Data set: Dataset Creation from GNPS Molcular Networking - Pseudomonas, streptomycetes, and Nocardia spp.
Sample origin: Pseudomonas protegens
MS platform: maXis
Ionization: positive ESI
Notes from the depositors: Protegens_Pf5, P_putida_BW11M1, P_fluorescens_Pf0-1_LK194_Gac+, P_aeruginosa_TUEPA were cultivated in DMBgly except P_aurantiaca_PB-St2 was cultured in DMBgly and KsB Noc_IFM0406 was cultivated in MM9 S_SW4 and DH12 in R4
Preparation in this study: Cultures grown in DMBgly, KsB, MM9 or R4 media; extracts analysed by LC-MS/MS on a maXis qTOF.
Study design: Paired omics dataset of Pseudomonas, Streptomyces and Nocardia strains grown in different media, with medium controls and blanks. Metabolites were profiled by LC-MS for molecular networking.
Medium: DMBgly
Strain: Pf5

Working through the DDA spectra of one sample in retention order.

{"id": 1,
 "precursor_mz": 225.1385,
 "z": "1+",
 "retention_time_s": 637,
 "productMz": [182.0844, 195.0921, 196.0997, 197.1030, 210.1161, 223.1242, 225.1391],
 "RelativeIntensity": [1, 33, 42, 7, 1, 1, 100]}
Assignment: Likely formula C15H16N2 ([M+H]+, ion C15H17N2+).
Peaks: m/z 225.1391 C15H17N2+ (precursor); m/z 196.0997 C13H12N2+•; m/z 195.0921 C13H11N2+ (loss of C2H6)

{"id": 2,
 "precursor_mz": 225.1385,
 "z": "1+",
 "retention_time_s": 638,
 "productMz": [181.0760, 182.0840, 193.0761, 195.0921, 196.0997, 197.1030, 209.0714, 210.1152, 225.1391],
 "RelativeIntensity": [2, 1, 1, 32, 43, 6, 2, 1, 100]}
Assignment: Likely formula C15H16N2 ([M+H]+, ion C15H17N2+).
Peaks: m/z 225.1391 C15H17N2+ (precursor); m/z 196.0997 C13H12N2+•; m/z 195.0921 C13H11N2+ (loss of C2H6); m/z 181.0760 C12H9N2+ (loss of C3H8)

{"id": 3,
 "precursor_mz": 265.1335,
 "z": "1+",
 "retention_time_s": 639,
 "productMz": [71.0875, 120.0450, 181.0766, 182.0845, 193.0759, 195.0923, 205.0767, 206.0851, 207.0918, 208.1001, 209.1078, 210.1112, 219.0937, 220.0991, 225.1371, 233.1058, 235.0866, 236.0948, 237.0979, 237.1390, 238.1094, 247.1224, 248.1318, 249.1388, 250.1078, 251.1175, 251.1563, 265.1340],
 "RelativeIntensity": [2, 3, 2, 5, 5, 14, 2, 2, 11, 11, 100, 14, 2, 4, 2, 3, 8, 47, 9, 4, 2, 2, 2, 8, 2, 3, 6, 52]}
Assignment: Tentative composition C17H17N2O+.
Peaks: m/z 265.1340 C17H17N2O+ (precursor); m/z 236.0948 C15H12N2O+•; m/z 235.0866 C15H11N2O+ (loss of C2H6); m/z 209.1078 C14H13N2+ (loss of C3H4O); m/z 208.1001 C14H12N2+•; m/z 207.0918 C14H11N2+ (loss of C3H6O); m/z 195.0923 C13H11N2+ (loss of C4H6O); m/z 193.0759 C13H9N2+ (loss of C4H8O)
